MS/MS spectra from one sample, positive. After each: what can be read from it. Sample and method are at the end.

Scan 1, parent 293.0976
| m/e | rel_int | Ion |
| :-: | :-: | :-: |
| 72.045 | 1 |  |
| 72.937 | 2 |  |
| 74.060 | 2 |  |
| 84.111 | 1 |  |
| 86.060 | 9 | C4H8NO+ |
| 88.040 | 5 | C3H6NO2+ |
| 90.948 | 2 |  |
| 102.055 | 2 |  |
| 113.964 | 27 |  |
| 114.055 | 8 | C5H8NO2+ (loss of C5H9NO6) |
| 116.071 | 4 |  |
| 123.984 | 3 |  |
| 131.974 | 12 |  |
| 132.066 | 64 | C5H10NO3+ (loss of C5H7NO5) |
| 160.061 | 100 | C6H10NO4+ (*CCN(CC(=O)O)CC(=O)O) |
| 161.064 | 2 |  |
| 167.975 | 5 |  |
| 187.947 | 5 |  |
| 200.974 | 1 |  |
| 205.957 | 2 |  |
| 208.998 | 1 |  |
| 247.092 | 2 |  |
| 248.960 | 1 |  |
| 293.098 | 7 | C10H17N2O8+ (precursor) |
Best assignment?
EDTA, O=C(O)CN(CCN(CC(=O)O)CC(=O)O)CC(=O)O; C10H16N2O8, [M+H]+. No standard was run. Class: Carboxylic acids and derivatives. Retention 20 s.
Ranked candidates for C10H16N2O8 [M+H]+: 90% EDTA, O=C(O)CN(CCN(CC(=O)O)CC(=O)O)CC(=O)O; 10% not listed

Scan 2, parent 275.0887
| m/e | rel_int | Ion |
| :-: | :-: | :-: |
| 53.027 | 2 |  |
| 72.937 | 2 |  |
| 81.070 | 5 | C6H9+ (loss of C2H11O8P) |
| 87.044 | 2 |  |
| 89.060 | 100 | C4H9O2+ (loss of C4H11O6P) |
| 90.063 | 3 |  |
| 98.984 | 11 | H4O4P+ (loss of C8H16O4) |
| 107.071 | 2 |  |
| 113.964 | 15 |  |
| 124.938 | 2 |  |
| 125.000 | 38 | C2H6O4P+ (loss of C6H14O4) |
| 125.071 | 3 |  |
| 131.975 | 8 |  |
| 133.086 | 21 |  |
| 167.974 | 2 |  |
| 169.026 | 10 | C4H10O5P+ (loss of C4H10O3) |
| 172.215 | 2 |  |
| 177.007 | 2 |  |
| 177.112 | 12 |  |
| 195.018 | 2 |  |
| 200.976 | 3 |  |
| 210.995 | 2 |  |
| 234.973 | 3 |  |
| 252.984 | 19 |  |
| 257.975 | 12 |  |
| 270.959 | 3 |  |
| 270.992 | 3 |  |
| 275.090 | 20 | C8H20O8P+ (precursor) |
Best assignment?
Ion C8H20O8P+, likely [M+H]+ of C8H19O8P; structure open. Class: Organic phosphoric acids and derivatives. Retention 22 s.
Ranked candidates for C8H19O8P [M+H]+: 17% O=P(O)(O)OCCOCCOCCOCCO (in silico); 83% not listed

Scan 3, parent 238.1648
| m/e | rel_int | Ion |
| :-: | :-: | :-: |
| 50.931 | 2 |  |
| 56.965 | 17 |  |
| 70.066 | 21 | C4H8N+ (loss of C6H16O5) |
| 72.045 | 2 |  |
| 84.960 | 3 |  |
| 88.076 | 100 | C4H10NO+ (loss of C6H14O4) |
| 89.060 | 3 |  |
| 113.081 | 2 |  |
| 114.091 | 3 |  |
| 116.071 | 9 | C5H10NO2+ (loss of C5H14O3) |
| 132.102 | 15 | C6H14NO2+ (loss of C4H10O3) |
| 172.942 | 3 |  |
| 175.027 | 3 |  |
| 176.128 | 4 | C8H18NO3+ (loss of C2H6O2) |
| 220.065 | 3 |  |
| 220.155 | 4 |  |
| 221.098 | 2 |  |
| 238.165 | 94 | C10H24NO5+ (precursor) |
What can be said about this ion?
Ion C10H24NO5+, likely [M+H]+ of C10H23NO5; structure open. Retention 22 s.
Ranked candidates for C10H23NO5 [M+H]+: 22% OCCNCCOCCOCCOCCO; 6% OCCOCCOCCN(CCO)CCO; 72% not listed

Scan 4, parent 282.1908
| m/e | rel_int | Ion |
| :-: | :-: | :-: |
| 56.965 | 1 |  |
| 70.066 | 27 | C4H8N+ |
| 86.060 | 2 |  |
| 87.044 | 4 | C4H7O2+ (loss of C8H21NO4) |
| 88.076 | 63 | C4H10NO+ (loss of C8H18O5) |
| 89.060 | 6 | C4H9O2+ (loss of C8H19NO4) |
| 95.085 | 1 |  |
| 113.060 | 1 |  |
| 114.091 | 8 | C6H12NO+ (loss of C6H16O5) |
| 132.064 | 2 |  |
| 132.102 | 41 | C6H14NO2+ (loss of C6H14O4) |
| 176.128 | 10 | C8H18NO3+ (loss of C4H10O3) |
| 220.155 | 5 | C10H22NO4+ (loss of C2H6O2) |
| 236.949 | 1 |  |
| 264.180 | 3 | C12H26NO5+ (loss of H2O) |
| 282.191 | 100 | C12H28NO6+ (precursor) |
What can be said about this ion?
Ion C12H28NO6+, likely [M+H]+ of C12H27NO6; structure open. Retention 25 s.
Ranked candidates for C12H27NO6 [M+H]+: 43% OCCOCCOCCOCCN(CCO)CCO; 10% OCCOCCNCCOCCOCCOCCO; 4% OCCNCCOCCOCCOCCOCCO; 3% 2-[2-[bis[2-(2-hydroxyethoxy)ethyl]amino]ethoxy]ethanol, OCCOCCN(CCOCCO)CCOCCO; 40% not listed

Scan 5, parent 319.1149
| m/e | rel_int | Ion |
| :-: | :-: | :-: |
| 58.005 | 1 |  |
| 87.044 | 3 |  |
| 89.060 | 100 | C4H9O2+ |
| 90.063 | 2 |  |
| 98.984 | 7 | H4O4P+ |
| 103.039 | 3 |  |
| 107.071 | 2 |  |
| 125.000 | 58 | C2H6O4P+ (loss of C8H18O5) |
| 133.086 | 61 |  |
| 169.026 | 26 | C4H10O5P+ (loss of C6H14O4) |
| 177.112 | 2 |  |
| 187.037 | 2 |  |
| 213.054 | 2 |  |
| 229.115 | 2 |  |
| 319.115 | 26 | C10H24O9P+ (precursor) |
What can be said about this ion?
Ion C10H24O9P+, likely [M+H]+ of C10H23O9P; structure open. Class: Organic phosphoric acids and derivatives. Retention 26 s.
Ranked candidates for C10H23O9P [M+H]+: 22% O=P(O)(O)OCCOCCOCCOCCOCCO (in silico); 78% not listed

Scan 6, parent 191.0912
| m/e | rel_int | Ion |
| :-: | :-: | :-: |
| 59.050 | 5 | C3H7O+ (loss of C5H8O4) |
| 69.034 | 1 |  |
| 73.029 | 3 |  |
| 85.029 | 4 |  |
| 86.060 | 2 |  |
| 87.044 | 100 | C4H7O2+ (loss of C4H8O3) |
| 88.047 | 2 |  |
| 89.060 | 10 | C4H9O2+ (loss of C4H6O3) |
| 99.044 | 4 |  |
| 101.023 | 3 |  |
| 103.039 | 42 | C4H7O3+ (loss of C4H8O2) |
| 104.043 | 1 |  |
| 147.065 | 1 |  |
| 191.092 | 5 | C8H15O5+ (precursor) |
Identity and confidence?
Ion formula C8H15O5+; adduct and structure open. Retention 27 s.
Ranked candidates for C8H14O5 [M+H]+: 16% 2-(1,3-dioxolan-2-ylmethoxymethyl)-1,3-dioxolane, C1COC(COCC2OCCO2)O1; 4% 2-[2-[2-(2-hydroxyethoxy)ethenoxy]ethenoxy]ethanol, OCCOC=COC=COCCO; 80% not listed

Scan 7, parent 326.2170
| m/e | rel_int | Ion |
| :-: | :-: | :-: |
| 61.938 | 1 |  |
| 70.066 | 22 | C4H8N+ |
| 72.081 | 1 |  |
| 86.060 | 1 |  |
| 87.044 | 1 |  |
| 88.076 | 5 | C4H10NO+ |
| 89.060 | 7 | C4H9O2+ |
| 96.043 | 1 |  |
| 113.052 | 1 |  |
| 113.060 | 9 | C6H9O2+ |
| 114.092 | 16 | C6H12NO+ |
| 132.102 | 32 | C6H14NO2+ (loss of C8H18O5) |
| 133.086 | 1 |  |
| 176.128 | 39 | C8H18NO3+ (loss of C6H14O4) |
| 195.111 | 1 |  |
| 220.154 | 16 | C10H22NO4+ (loss of C4H10O3) |
| 231.810 | 1 |  |
| 261.131 | 2 |  |
| 262.134 | 2 |  |
| 264.180 | 5 | C12H26NO5+ (loss of C2H6O2) |
| 280.175 | 1 |  |
| 326.218 | 100 | C14H32NO7+ (precursor) |
What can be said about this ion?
Ion C14H32NO7+, likely [M+H]+ of C14H31NO7; structure open. Retention 29 s.
Ranked candidates for C14H31NO7 [M+H]+: 21% OCCOCCNCCOCCOCCOCCOCCO; 13% 2-[bis[2-[2-(2-hydroxyethoxy)ethoxy]ethyl]amino]ethanol, OCCOCCOCCN(CCO)CCOCCOCCO; 10% OCCOCCOCCN(CCOCCO)CCOCCO; 9% OCCOCCOCCNCCOCCOCCOCCO; 47% not listed

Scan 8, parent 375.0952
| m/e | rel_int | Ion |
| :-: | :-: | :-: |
| 73.029 | 5 | C3H5O2+ |
| 89.060 | 36 | C4H9O2+ |
| 97.065 | 1 |  |
| 99.008 | 6 | C4H3O3+ |
| 99.044 | 7 | C5H7O2+ |
| 107.070 | 2 |  |
| 133.086 | 15 |  |
| 143.034 | 100 | C6H7O4+ |
| 144.037 | 2 |  |
| 145.050 | 80 | C6H9O4+ |
| 146.053 | 1 |  |
| 151.097 | 6 | C6H15O4+ |
| 177.113 | 1 |  |
| 179.001 | 1 |  |
| 195.123 | 11 | C8H19O5+ (loss of C4H4O6S) |
| 206.996 | 5 |  |
| 218.996 | 1 |  |
| 225.007 | 49 | C6H9O7S+ (loss of C6H14O4) |
| 226.009 | 1 |  |
Identity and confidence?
Ion C12H23O11S+, likely [M+H]+ of C12H22O11S; structure open. Retention 32 s.
Ranked candidates for C12H22O11S [M+H]+: 12% O=C(O)CC(C(=O)OCCOCCOCCOCCO)S(=O)(=O)O (in silico); 3% O=C(CC(C(=O)O)S(=O)(=O)O)OCCOCCOCCOCCO (in silico); 85% not listed

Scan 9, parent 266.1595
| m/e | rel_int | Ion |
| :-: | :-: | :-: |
| 70.066 | 3 |  |
| 72.045 | 3 |  |
| 87.044 | 3 |  |
| 88.076 | 5 | C4H10NO+ (loss of C7H14O5) |
| 102.055 | 4 |  |
| 103.039 | 4 |  |
| 116.071 | 100 | C5H10NO2+ (loss of C6H14O4) |
| 132.102 | 4 | C6H14NO2+ (loss of C5H10O4) |
| 160.061 | 2 |  |
| 160.097 | 57 | C7H14NO3+ (loss of C4H10O3) |
| 176.128 | 3 |  |
| 204.124 | 16 | C9H18NO4+ (loss of C2H6O2) |
| 238.165 | 8 | C10H24NO5+ (loss of CO) |
| 248.149 | 12 | C11H22NO5+ (loss of H2O) |
| 266.160 | 2 | C11H24NO6+ (precursor) |
Annotation?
Ion C11H24NO6+, likely [M+H]+ of C11H23NO6; structure open. Class: Carboxylic acids and derivatives. Retention 38 s.
Ranked candidates for C11H23NO6 [M+H]+: 12% O=CN(CCOCCO)CCOCCOCCO (in silico); 88% not listed

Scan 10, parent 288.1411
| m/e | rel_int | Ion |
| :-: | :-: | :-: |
| 78.084 | 1 |  |
| 146.851 | 1 |  |
| 173.079 | 2 |  |
| 187.058 | 42 | C6H12NaO5+ (loss of C5H11NO) |
| 201.038 | 1 |  |
| 215.090 | 1 |  |
| 231.084 | 2 | C8H16NaO6+ (loss of C3H7N) |
| 245.064 | 10 |  |
| 288.142 | 100 | C11H23NNaO6+ (precursor) |
Identity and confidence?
Ion C11H23NNaO6+, likely [M+Na]+ of C11H23NO6; structure open. Class: Carboxylic acids and derivatives. This ion alone may not settle the call. Retention 38 s.

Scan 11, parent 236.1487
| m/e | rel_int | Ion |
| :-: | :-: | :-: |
| 56.965 | 8 |  |
| 59.050 | 6 | C3H7O+ (loss of C7H15NO4) |
| 86.060 | 100 | C4H8NO+ (loss of C6H14O4) |
| 87.044 | 48 | C4H7O2+ (loss of C6H15NO3) |
| 89.060 | 21 | C4H9O2+ (loss of C6H13NO3) |
| 103.039 | 32 | C4H7O3+ (loss of C6H15NO2) |
| 113.964 | 2 |  |
| 121.086 | 3 |  |
| 130.958 | 2 |  |
| 131.070 | 3 |  |
| 133.086 | 3 |  |
| 162.992 | 3 |  |
| 210.996 | 3 |  |
| 211.997 | 2 |  |
| 212.915 | 3 |  |
| 213.922 | 3 |  |
| 236.150 | 3 | C10H22NO5+ (precursor) |
Identity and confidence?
Ion C10H22NO5+, likely [M+H]+ of C10H21NO5; structure open. Retention 40 s.
Ranked candidates for C10H21NO5 [M+H]+: 48% 2-[2-(2-hydroxyethoxy)ethoxy]ethyl 4-aminobutanoate, NCCCC(=O)OCCOCCOCCO; 4% 4-[2-[2-(2-hydroxyethoxy)ethoxy]ethoxy]butanamide, NC(=O)CCCOCCOCCOCCO; 48% not listed

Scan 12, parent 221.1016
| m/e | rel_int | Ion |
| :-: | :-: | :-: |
| 56.965 | 3 |  |
| 59.050 | 35 | C3H7O+ (loss of C6H10O5) |
| 69.910 | 1 |  |
| 73.029 | 1 |  |
| 79.055 | 1 |  |
| 80.071 | 1 |  |
| 84.960 | 2 |  |
| 87.044 | 37 | C4H7O2+ (loss of C5H10O4) |
| 88.048 | 2 |  |
| 89.060 | 16 | C4H9O2+ (loss of C5H8O4) |
| 99.044 | 5 | C5H7O2+ (loss of C4H10O4) |
| 99.995 | 1 |  |
| 103.039 | 100 | C4H7O3+ (loss of C5H10O3) |
| 103.075 | 36 | C5H11O2+ (loss of C4H6O4) |
| 104.042 | 2 |  |
| 119.070 | 5 | C5H11O3+ (loss of C4H6O3) |
| 121.840 | 1 |  |
| 133.086 | 5 |  |
| 147.065 | 3 |  |
| 192.010 | 2 |  |
What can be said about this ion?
Ion C9H17O6+, likely [M+H]+ of C9H16O6; structure open. Retention 59 s.

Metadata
Instrument: Q Exactive
Study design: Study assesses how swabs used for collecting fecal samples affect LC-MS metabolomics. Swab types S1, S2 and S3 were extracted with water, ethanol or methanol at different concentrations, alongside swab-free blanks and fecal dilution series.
Run type: blank
Method: C18 RP-UHPLC Q Exactive positive
Data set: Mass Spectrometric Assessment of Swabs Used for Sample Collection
Tags: Swab, metabolomics, GNPS, feces
Repository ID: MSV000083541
